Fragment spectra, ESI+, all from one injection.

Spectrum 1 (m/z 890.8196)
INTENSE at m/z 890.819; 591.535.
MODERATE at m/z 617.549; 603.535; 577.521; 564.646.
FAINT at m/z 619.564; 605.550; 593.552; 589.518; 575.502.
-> The ion is C56H108NO6+. Class: Glycerolipids. Confidence 1.00. Eluted at 10.7 min.
Assigned peaks: 564.646 C39H82N+; 575.502 C37H67O4+; 577.521 C37H69O4+; 589.518 C38H69O4+; 591.535 C38H71O4+; 593.552 C38H73O4+; 603.535 C39H71O4+; 605.550 C39H73O4+; 617.549 C40H73O4+; 619.564 C40H75O4+; 890.819 precursor

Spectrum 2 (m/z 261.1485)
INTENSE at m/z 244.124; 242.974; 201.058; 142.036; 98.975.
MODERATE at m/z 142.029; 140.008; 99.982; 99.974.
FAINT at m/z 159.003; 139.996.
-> Not annotated. Eluted at 11.5 min.

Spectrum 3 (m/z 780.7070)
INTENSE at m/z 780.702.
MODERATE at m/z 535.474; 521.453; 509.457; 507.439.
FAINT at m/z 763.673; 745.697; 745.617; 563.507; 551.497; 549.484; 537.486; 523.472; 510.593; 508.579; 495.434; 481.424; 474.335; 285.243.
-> The ion is C48H94NO6+. Class: Glycerolipids. Confidence 1.00. Eluted at 10.0 min.
Assigned peaks: 285.243 C17H33O3+; 481.424 C30H57O4+; 507.439 C32H59O4+; 508.579 C35H74N+; 509.457 C32H61O4+; 521.453 C33H61O4+; 523.472 C33H63O4+; 535.474 C34H63O4+; 537.486 C34H65O4+; 549.484 C35H65O4+; 563.507 C36H67O4+; 780.702 precursor

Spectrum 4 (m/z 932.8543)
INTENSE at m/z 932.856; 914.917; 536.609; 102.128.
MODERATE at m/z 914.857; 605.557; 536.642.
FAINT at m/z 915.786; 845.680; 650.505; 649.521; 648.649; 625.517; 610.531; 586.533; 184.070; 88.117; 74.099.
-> Not annotated. Eluted at 10.4 min.

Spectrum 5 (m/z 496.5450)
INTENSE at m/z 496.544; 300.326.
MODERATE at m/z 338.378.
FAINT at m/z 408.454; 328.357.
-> The ion is C33H70NO+. Confidence 0.96. Eluted at 10.5 min.
Assigned peaks: 300.326 C19H42NO+ (loss of C14H28); 328.357 C21H46NO+ (loss of C12H24); 338.378 C23H48N+ (loss of C10H22O); 408.454 C28H58N+ (loss of C5H12O); 496.544 precursor

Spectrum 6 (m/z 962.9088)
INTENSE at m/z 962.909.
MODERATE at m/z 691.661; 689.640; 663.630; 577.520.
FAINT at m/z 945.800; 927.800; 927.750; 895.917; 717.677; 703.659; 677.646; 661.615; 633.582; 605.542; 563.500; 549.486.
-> The ion is C61H120NO6+. Confidence 1.00. Eluted at 11.5 min.
Assigned peaks: 549.486 C35H65O4+; 563.500 C36H67O4+; 577.520 C37H69O4+; 605.542 C38H71NO4+•; 633.582 C41H77O4+; 661.615 C43H81O4+; 663.630 C43H83O4+; 677.646 C44H85O4+; 689.640 C45H85O4+; 691.661 C45H87O4+; 703.659 C46H87O4+; 717.677 C47H89O4+; 962.909 precursor

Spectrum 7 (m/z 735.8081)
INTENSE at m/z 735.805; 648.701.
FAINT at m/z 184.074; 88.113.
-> Unknown. Eluted at 10.3 min.

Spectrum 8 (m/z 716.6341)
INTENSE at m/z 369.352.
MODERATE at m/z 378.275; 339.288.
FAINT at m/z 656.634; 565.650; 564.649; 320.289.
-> Level 3: CE 22:5 | C49H78O2 | [M+NH4]+. Double-bond position and branching are not determined. Eluted at 10.7 min.
Assigned peaks: 369.352 C27H45+

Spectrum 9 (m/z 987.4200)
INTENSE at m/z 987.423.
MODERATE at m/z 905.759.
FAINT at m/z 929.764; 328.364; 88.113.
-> Unassigned. Eluted at 10.5 min.

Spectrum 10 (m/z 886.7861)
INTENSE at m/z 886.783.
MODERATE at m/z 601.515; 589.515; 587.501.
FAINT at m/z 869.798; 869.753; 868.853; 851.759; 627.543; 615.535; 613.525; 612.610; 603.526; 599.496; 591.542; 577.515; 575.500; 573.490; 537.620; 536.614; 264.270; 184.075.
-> The ion is C56H104NO6+. Class: Glycerolipids. Confidence 1.00. Eluted at 10.4 min.
Assigned peaks: 184.075 C12H10NO+; 264.270 C18H34N+; 536.614 C37H78N+; 573.490 C37H65O4+; 575.500 C37H67O4+; 577.515 C37H69O4+; 587.501 C38H67O4+; 589.515 C38H69O4+; 601.515 C39H69O4+; 603.526 C38H69NO4+•; 612.610 C42H78NO+; 615.535 C40H71O4+; 869.753 C56H101O6+ (loss of NH3); 886.783 precursor

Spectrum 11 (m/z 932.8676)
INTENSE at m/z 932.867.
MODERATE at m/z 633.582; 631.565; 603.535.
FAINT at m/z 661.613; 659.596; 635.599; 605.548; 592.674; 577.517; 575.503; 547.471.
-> The ion is C59H114NO6+. Confidence 1.00. Eluted at 11.1 min.
Assigned peaks: 547.471 C35H63O4+; 575.503 C37H67O4+; 577.517 C37H69O4+; 592.674 C41H86N+; 603.535 C39H71O4+; 605.548 C39H73O4+; 631.565 C41H75O4+; 633.582 C41H77O4+; 635.599 C41H79O4+; 659.596 C43H79O4+; 661.613 C43H81O4+; 932.867 precursor

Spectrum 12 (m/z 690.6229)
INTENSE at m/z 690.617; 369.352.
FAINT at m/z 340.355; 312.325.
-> The ion is C47H80NO2+. Confidence 1.00. Eluted at 10.6 min.
Assigned peaks: 312.325 C20H42NO+; 340.355 C22H46NO+; 369.352 C27H45+; 690.617 precursor

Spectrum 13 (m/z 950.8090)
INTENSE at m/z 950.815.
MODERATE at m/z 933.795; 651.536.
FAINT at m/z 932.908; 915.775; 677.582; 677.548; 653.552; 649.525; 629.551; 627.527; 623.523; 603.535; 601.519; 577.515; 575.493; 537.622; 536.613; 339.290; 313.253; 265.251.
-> The ion is C61H108NO6+. Confidence 1.00. Eluted at 10.4 min.
Assigned peaks: 265.251 C18H33O+; 313.253 C22H33O+; 339.290 C21H39O3+; 536.613 C37H78N+; 575.493 C36H65NO4+•; 577.515 C37H69O4+; 601.519 C39H69O4+; 603.535 C39H71O4+; 623.523 C38H71O6+; 629.551 C41H73O4+; 651.536 C43H71O4+; 653.552 C43H73O4+; 677.548 C45H73O4+; 677.582 C46H77O3+; 915.775 C61H103O5+ (loss of H2O + NH3); 933.795 C61H105O6+ (loss of NH3); 950.815 precursor

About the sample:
Organism: Mus musculus
Sample metadata: material: sciatic nerve; time: 24 weeks of age; strain: C57BL/6; treatment: high-fat diet, diet reversed to control
Study: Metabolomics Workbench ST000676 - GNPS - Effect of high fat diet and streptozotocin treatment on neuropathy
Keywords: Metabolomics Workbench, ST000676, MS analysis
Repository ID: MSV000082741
